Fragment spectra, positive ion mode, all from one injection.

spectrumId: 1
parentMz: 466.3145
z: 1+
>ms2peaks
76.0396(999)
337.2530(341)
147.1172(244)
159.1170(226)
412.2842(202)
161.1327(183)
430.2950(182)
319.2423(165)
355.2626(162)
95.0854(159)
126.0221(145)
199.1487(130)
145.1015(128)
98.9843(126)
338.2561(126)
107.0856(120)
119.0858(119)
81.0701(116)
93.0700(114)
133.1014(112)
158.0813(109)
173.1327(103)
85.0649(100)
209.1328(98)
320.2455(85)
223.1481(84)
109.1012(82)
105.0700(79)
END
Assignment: Level 3: C26H43NO6 | [M+H]+ | glycohyocholic acid or isomer | CC(CCC(=O)NCC(=O)O)C1CCC2C3C(O)C(O)C4CC(O)CCC4(C)C3CCC12C. (Lipids and lipid-like molecules / Steroids and steroid derivatives). RT 3.7 min.
Assigned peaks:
430.2950 = C26H40NO4+ (2 H2O lost)
412.2842 = C26H38NO3+ (3 H2O lost)
337.2530 = C24H33O+
223.1481 = C17H19+
209.1328 = C16H17+
199.1487 = C15H19+
173.1327 = C13H17+
161.1327 = C12H17+
159.1170 = C12H15+
147.1172 = C11H15+
145.1015 = C11H13+
133.1014 = C10H13+
119.0858 = C9H11+
109.1012 = C8H13+
107.0856 = C8H11+
105.0700 = C8H9+
95.0854 = C7H11+
93.0700 = C7H9+
85.0649 = C5H9O+
81.0701 = C6H9+
76.0396 = C2H6NO2+

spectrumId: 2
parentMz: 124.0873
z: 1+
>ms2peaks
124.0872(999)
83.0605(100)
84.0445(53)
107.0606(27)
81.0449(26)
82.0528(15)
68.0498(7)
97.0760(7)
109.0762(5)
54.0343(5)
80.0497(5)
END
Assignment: The ion is C6H10N3+. RT 6.8 min.
Assigned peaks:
124.0872 = C6H10N3+ (precursor)
107.0606 = C6H7N2+ (NH3 lost)
97.0760 = C5H9N2+ (HCN lost)
83.0605 = C4H7N2+ (C2H3N lost)
81.0449 = C4H5N2+ (C2H5N lost)
80.0497 = C5H6N+ (CH4N2 lost)
68.0498 = C4H6N+ (C2H4N2 lost)
54.0343 = C3H4N+ (C3H6N2 lost)

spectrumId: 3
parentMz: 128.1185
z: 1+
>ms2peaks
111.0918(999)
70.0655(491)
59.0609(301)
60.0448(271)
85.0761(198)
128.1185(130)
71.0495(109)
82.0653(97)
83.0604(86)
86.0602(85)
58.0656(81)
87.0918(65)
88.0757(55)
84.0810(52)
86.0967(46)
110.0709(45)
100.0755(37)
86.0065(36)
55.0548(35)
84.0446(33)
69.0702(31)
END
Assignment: The ion is C6H14N3+. RT 6.7 min.
Assigned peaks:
128.1185 = C6H14N3+ (precursor)
111.0918 = C6H11N2+ (NH3 lost)
87.0918 = C4H11N2+ (C2H3N lost)
86.0967 = C5H12N+ (CH2N2 lost)
85.0761 = C4H9N2+ (C2H5N lost)
84.0810 = C5H10N+ (CH4N2 lost)
83.0604 = C4H7N2+ (C2H7N lost)
82.0653 = C5H8N+ (CH6N2 lost)
70.0655 = C4H8N+ (C2H6N2 lost)
59.0609 = C2H7N2+ (C4H7N lost)
58.0656 = C3H8N+ (C3H6N2 lost)
Ranked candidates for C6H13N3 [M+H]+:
2-(2-methyl-4,5-dihydroimidazol-1-yl)ethanamine, CC1=NCCN1CCN 10%
other 90%

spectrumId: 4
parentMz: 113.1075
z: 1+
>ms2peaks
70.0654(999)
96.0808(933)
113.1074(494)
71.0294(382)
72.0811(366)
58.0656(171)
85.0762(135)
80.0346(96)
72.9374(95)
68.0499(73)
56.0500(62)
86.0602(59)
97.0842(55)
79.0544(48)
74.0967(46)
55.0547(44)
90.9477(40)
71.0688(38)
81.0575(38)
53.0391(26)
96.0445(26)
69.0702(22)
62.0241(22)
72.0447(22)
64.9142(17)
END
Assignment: The ion is C6H13N2+. RT 3.9 min.
Assigned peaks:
113.1074 = C6H13N2+ (precursor)
96.0808 = C6H10N+ (NH3 lost)
85.0762 = C4H9N2+ (C2H4 lost)
74.0967 = C4H12N+ (C2HN lost)
72.0811 = C4H10N+ (C2H3N lost)
70.0654 = C4H8N+ (C2H5N lost)
68.0499 = C4H6N+ (C2H7N lost)
58.0656 = C3H8N+ (C3H5N lost)
56.0500 = C3H6N+ (C3H7N lost)
55.0547 = C4H7+ (C2H6N2 lost)

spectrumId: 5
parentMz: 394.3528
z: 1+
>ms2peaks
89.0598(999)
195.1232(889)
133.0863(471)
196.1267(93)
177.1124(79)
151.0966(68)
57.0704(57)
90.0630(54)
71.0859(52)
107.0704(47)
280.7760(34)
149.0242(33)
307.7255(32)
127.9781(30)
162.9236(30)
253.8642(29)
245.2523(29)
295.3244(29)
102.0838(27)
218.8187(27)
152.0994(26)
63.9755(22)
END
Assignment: Ion C21H48NO5+, likely [M+NH4]+ of C21H44O5; structure open. Likely class: Organooxygen compounds. RT 6.3 min.
Assigned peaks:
195.1232 = C8H19O5+
151.0966 = C6H15O4+
107.0704 = C4H11O3+
71.0859 = C5H11+
57.0704 = C4H9+
Ranked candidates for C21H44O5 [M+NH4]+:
2-[2-[2-(2-tridecoxyethoxy)ethoxy]ethoxy]ethanol, CCCCCCCCCCCCCOCCOCCOCCOCCO 13%
2-[2-[2-(2-tridecan-7-yloxyethoxy)ethoxy]ethoxy]ethanol, CCCCCCC(CCCCCC)OCCOCCOCCOCCO 6%
CCCCCCCCCCCC(C)OCCOCCOCCOCCO (in silico) 4%
other 77%

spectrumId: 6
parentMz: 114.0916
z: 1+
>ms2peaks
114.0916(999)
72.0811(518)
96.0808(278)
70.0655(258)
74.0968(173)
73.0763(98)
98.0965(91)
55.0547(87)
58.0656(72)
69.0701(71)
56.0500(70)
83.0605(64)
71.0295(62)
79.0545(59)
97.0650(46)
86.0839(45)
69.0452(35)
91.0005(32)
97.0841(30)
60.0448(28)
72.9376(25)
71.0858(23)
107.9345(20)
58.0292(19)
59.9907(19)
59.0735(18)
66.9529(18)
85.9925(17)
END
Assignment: The ion is C6H12NO+. RT 6.5 min.
Assigned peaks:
114.0916 = C6H12NO+ (precursor)
97.0650 = C6H9O+ (NH3 lost)
96.0808 = C6H10N+ (H2O lost)
79.0545 = C6H7+ (H2O + NH3 lost)
72.0811 = C4H10N+ (C2H2O lost)
71.0858 = C5H11+ (HNCO lost)
70.0655 = C4H8N+ (C2H4O lost)
69.0701 = C5H9+ (CH3NO lost)
60.0448 = C2H6NO+ (C4H6 lost)
58.0656 = C3H8N+ (C3H4O lost)
56.0500 = C3H6N+ (C3H6O lost)
55.0547 = C4H7+ (C2H5NO lost)

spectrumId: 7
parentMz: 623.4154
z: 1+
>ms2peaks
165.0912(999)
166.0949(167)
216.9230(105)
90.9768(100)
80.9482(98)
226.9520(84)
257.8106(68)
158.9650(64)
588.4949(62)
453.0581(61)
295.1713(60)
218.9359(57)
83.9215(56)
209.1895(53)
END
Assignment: Unassigned. RT 6.0 min.

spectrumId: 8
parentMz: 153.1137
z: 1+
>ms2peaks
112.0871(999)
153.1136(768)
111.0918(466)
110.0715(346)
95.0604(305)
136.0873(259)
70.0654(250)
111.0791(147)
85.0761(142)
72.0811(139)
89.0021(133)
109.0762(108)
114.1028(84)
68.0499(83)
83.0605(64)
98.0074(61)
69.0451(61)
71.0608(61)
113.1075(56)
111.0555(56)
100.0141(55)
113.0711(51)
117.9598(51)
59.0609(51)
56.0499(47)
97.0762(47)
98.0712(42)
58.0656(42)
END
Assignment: The ion is C7H13N4+. RT 7.0 min.
Assigned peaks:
153.1136 = C7H13N4+ (precursor)
136.0873 = C7H10N3+ (NH3 lost)
114.1028 = C5H12N3+ (C2HN lost)
113.1075 = C6H13N2+ (CN2 lost)
112.0871 = C5H10N3+ (C2H3N lost)
111.0918 = C6H11N2+ (CH2N2 lost)
110.0715 = C5H8N3+ (C2H5N lost)
109.0762 = C6H9N2+ (CH4N2 lost)
98.0712 = C4H8N3+ (C3H5N lost)
97.0762 = C5H9N2+ (C2H4N2 lost)
95.0604 = C5H7N2+ (C2H6N2 lost)
85.0761 = C4H9N2+ (C3H4N2 lost)
83.0605 = C4H7N2+ (C3H6N2 lost)
72.0811 = C4H10N+ (C3H3N3 lost)
71.0608 = C3H7N2+ (C4H6N2 lost)
70.0654 = C4H8N+ (C3H5N3 lost)
69.0451 = C3H5N2+ (C4H8N2 lost)
68.0499 = C4H6N+ (C3H7N3 lost)
59.0609 = C2H7N2+ (C5H6N2 lost)
58.0656 = C3H8N+ (C4H5N3 lost)
56.0499 = C3H6N+ (C4H7N3 lost)

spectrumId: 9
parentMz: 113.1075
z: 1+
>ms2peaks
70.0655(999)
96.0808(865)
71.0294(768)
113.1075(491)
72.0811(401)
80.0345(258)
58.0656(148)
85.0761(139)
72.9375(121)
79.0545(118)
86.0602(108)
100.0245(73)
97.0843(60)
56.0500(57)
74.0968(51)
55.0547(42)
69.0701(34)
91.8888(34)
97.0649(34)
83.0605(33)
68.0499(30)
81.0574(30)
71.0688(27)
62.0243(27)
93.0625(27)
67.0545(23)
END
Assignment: The ion is C6H13N2+. RT 4.2 min.
Assigned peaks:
113.1075 = C6H13N2+ (precursor)
96.0808 = C6H10N+ (NH3 lost)
85.0761 = C4H9N2+ (C2H4 lost)
74.0968 = C4H12N+ (C2HN lost)
72.0811 = C4H10N+ (C2H3N lost)
70.0655 = C4H8N+ (C2H5N lost)
58.0656 = C3H8N+ (C3H5N lost)
56.0500 = C3H6N+ (C3H7N lost)
55.0547 = C4H7+ (C2H6N2 lost)

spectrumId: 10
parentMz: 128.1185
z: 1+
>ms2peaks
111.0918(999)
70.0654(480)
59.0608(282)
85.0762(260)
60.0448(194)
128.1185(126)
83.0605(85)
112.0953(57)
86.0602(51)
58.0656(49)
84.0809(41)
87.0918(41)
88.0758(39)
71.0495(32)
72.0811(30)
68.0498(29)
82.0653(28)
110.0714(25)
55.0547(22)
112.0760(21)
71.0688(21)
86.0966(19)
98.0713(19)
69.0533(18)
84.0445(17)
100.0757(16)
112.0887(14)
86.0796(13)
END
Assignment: The ion is C6H14N3+. RT 6.9 min.
Assigned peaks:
128.1185 = C6H14N3+ (precursor)
111.0918 = C6H11N2+ (NH3 lost)
87.0918 = C4H11N2+ (C2H3N lost)
85.0762 = C4H9N2+ (C2H5N lost)
84.0809 = C5H10N+ (CH4N2 lost)
83.0605 = C4H7N2+ (C2H7N lost)
70.0654 = C4H8N+ (C2H6N2 lost)
59.0608 = C2H7N2+ (C4H7N lost)
58.0656 = C3H8N+ (C3H6N2 lost)
Ranked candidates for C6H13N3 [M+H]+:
2-(2-methyl-4,5-dihydroimidazol-1-yl)ethanamine, CC1=NCCN1CCN 10%
other 90%

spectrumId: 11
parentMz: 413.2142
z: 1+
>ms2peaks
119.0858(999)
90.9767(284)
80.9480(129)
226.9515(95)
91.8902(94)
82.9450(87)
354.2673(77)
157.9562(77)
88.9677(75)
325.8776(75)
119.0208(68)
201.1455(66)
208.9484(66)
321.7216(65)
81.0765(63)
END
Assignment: No annotation. RT 6.5 min.

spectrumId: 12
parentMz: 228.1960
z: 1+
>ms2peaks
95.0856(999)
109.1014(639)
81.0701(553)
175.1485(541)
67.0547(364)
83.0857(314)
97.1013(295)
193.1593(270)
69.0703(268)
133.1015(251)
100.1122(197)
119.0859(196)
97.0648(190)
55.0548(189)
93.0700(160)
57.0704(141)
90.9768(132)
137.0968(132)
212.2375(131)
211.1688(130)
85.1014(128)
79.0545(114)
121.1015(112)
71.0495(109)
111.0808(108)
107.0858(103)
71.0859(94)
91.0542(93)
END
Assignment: The ion is C13H26NO2+. Likely class: Fatty Acyls. RT 4.3 min.
Assigned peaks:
211.1688 = C13H23O2+ (NH3 lost)
193.1593 = C13H21O+ (H2O + NH3 lost)
175.1485 = C13H19+ (2 H2O + NH3 lost)
133.1015 = C10H13+ (C3H13NO2 lost)
121.1015 = C9H13+
119.0859 = C9H11+
111.0808 = C7H11O+
109.1014 = C8H13+
107.0858 = C8H11+
100.1122 = C6H14N+
97.1013 = C7H13+
97.0648 = C6H9O+
95.0856 = C7H11+
93.0700 = C7H9+
91.0542 = C7H7+
85.1014 = C6H13+
83.0857 = C6H11+
81.0701 = C6H9+
79.0545 = C6H7+
71.0859 = C5H11+
71.0495 = C4H7O+
69.0703 = C5H9+
67.0547 = C5H7+
57.0704 = C4H9+
55.0548 = C4H7+

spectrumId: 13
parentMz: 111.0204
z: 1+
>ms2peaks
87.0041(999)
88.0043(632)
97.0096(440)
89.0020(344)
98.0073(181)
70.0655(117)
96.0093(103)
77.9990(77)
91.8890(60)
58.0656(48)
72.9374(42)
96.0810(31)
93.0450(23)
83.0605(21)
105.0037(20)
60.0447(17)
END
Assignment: No annotation. RT 5.8 min.

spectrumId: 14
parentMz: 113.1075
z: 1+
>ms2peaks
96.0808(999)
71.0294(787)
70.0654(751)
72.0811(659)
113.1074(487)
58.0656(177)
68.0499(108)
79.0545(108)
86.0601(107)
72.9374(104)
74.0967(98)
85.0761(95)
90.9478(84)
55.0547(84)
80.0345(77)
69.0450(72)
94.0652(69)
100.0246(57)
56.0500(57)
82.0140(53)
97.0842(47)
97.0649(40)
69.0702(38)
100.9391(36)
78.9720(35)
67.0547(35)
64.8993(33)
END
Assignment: The ion is C6H13N2+. RT 4.8 min.
Assigned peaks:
113.1074 = C6H13N2+ (precursor)
96.0808 = C6H10N+ (NH3 lost)
85.0761 = C4H9N2+ (C2H4 lost)
74.0967 = C4H12N+ (C2HN lost)
72.0811 = C4H10N+ (C2H3N lost)
70.0654 = C4H8N+ (C2H5N lost)
69.0450 = C3H5N2+ (C3H8 lost)
68.0499 = C4H6N+ (C2H7N lost)
58.0656 = C3H8N+ (C3H5N lost)
56.0500 = C3H6N+ (C3H7N lost)
55.0547 = C4H7+ (C2H6N2 lost)

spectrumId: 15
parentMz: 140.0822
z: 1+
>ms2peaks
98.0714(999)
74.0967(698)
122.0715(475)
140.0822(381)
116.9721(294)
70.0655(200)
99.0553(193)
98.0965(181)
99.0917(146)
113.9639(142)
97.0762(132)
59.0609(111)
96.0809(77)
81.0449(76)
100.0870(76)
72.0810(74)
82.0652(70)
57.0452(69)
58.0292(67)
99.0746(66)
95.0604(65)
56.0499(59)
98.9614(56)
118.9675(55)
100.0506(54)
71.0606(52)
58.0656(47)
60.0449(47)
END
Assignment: Ion C6H10N3O+, likely [M+H]+ of C6H9N3O; structure open. RT 7.0 min.
Assigned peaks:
140.0822 = C6H10N3O+ (precursor)
122.0715 = C6H8N3+ (H2O lost)
100.0506 = C3H6N3O+ (C3H4 lost)
99.0553 = C4H7N2O+ (C2H3N lost)
98.0714 = C4H8N3+ (C2H2O lost)
97.0762 = C5H9N2+ (HNCO lost)
95.0604 = C5H7N2+ (CH3NO lost)
82.0652 = C5H8N+ (CH2N2O lost)
81.0449 = C4H5N2+ (C2H5NO lost)
72.0810 = C4H10N+ (C2N2O lost)
71.0606 = C3H7N2+ (C3H3NO lost)
70.0655 = C4H8N+ (C2H2N2O lost)
60.0449 = C2H6NO+ (C4H4N2 lost)
59.0609 = C2H7N2+ (C4H3NO lost)
58.0656 = C3H8N+ (C3H2N2O lost)
58.0292 = C2H4NO+ (C4H6N2 lost)
57.0452 = C2H5N2+ (C4H5NO lost)
56.0499 = C3H6N+ (C3H4N2O lost)

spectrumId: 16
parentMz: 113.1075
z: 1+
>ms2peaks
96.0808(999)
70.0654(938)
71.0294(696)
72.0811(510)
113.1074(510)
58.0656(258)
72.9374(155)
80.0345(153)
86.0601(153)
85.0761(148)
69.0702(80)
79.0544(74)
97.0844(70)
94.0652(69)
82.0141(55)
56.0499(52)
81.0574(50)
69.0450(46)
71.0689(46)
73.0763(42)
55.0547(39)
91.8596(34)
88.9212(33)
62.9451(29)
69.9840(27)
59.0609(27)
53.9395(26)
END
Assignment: The ion is C6H13N2+. RT 4.7 min.
Assigned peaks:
113.1074 = C6H13N2+ (precursor)
96.0808 = C6H10N+ (NH3 lost)
85.0761 = C4H9N2+ (C2H4 lost)
73.0763 = C3H9N2+ (C3H4 lost)
72.0811 = C4H10N+ (C2H3N lost)
70.0654 = C4H8N+ (C2H5N lost)
69.0702 = C5H9+ (CH4N2 lost)
69.0450 = C3H5N2+ (C3H8 lost)
58.0656 = C3H8N+ (C3H5N lost)
56.0499 = C3H6N+ (C3H7N lost)

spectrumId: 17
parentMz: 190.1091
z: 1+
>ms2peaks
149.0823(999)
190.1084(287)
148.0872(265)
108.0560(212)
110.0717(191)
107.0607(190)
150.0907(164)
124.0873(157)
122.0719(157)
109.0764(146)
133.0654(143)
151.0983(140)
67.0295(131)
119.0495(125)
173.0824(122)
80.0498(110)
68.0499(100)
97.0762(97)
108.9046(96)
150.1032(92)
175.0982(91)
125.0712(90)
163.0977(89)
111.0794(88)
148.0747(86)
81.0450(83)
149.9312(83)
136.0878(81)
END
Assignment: The ion is C9H12N5+. RT 7.1 min.
Assigned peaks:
190.1084 = C9H12N5+ (precursor)
173.0824 = C9H9N4+ (NH3 lost)
163.0977 = C8H11N4+ (HCN lost)
151.0983 = C7H11N4+ (C2HN lost)
150.1032 = C8H12N3+ (CN2 lost)
150.0907 = C7H10N4+•
149.0823 = C7H9N4+ (C2H3N lost)
148.0872 = C8H10N3+ (CH2N2 lost)
136.0878 = C7H10N3+ (C2H2N2 lost)
124.0873 = C6H10N3+ (C3H2N2 lost)
122.0719 = C6H8N3+ (C3H4N2 lost)
110.0717 = C5H8N3+ (C4H4N2 lost)
109.0764 = C6H9N2+ (C3H3N3 lost)
108.0560 = C5H6N3+ (C4H6N2 lost)
107.0607 = C6H7N2+ (C3H5N3 lost)
97.0762 = C5H9N2+ (C4H3N3 lost)
81.0450 = C4H5N2+
80.0498 = C5H6N+
68.0499 = C4H6N+
67.0295 = C3H3N2+

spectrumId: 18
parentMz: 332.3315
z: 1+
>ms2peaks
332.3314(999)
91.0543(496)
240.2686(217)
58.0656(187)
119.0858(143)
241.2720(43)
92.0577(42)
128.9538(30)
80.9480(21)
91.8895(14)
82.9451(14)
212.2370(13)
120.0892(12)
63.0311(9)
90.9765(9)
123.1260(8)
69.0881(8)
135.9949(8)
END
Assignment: Benzyl-dimethyl-tetradecylammonium, CCCCCCCCCCCCCC[N+](C)(C)Cc1ccccc1 or a close isomer (C23H42N, [M]+). Likely class: Benzene and substituted derivatives. RT 5.4 min.
Assigned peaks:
332.3314 = C23H42N+ (precursor)
240.2686 = C16H34N+ (C7H8 lost)
119.0858 = C9H11+
91.0543 = C7H7+
58.0656 = C3H8N+
Ranked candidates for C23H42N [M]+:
Benzyl-dimethyl-tetradecylammonium, CCCCCCCCCCCCCC[N+](C)(C)Cc1ccccc1 94%
other 6%

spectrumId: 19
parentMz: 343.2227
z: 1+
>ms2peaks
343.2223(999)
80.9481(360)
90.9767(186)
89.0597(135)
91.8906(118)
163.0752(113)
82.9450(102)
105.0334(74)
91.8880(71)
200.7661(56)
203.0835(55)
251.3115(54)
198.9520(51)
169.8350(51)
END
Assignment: Unknown. RT 5.5 min.

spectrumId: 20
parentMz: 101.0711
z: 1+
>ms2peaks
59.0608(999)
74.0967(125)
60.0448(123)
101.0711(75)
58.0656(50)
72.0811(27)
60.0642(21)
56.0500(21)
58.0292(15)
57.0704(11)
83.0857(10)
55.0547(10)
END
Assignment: Ion C4H9N2O+, likely [M+H]+ of C4H8N2O; structure open. Likely class: Carboxylic acids and derivatives. RT 7.0 min.
Assigned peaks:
101.0711 = C4H9N2O+ (precursor)
60.0448 = C2H6NO+ (C2H3N lost)
59.0608 = C2H7N2+ (C2H2O lost)
58.0656 = C3H8N+ (HNCO lost)
Ranked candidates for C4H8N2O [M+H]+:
CC(=O)N(C)C=N (in silico) 20%
other 80%

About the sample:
Organism: Mus musculus
MS platform: Q Exactive
Preparation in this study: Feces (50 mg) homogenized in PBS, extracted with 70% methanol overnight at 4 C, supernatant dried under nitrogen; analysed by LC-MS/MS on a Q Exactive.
Treatment: mono-colonized with Bifidobacterium breve
Material: feces
Study: Mono-Colonized GF Reporter Mice
Accession: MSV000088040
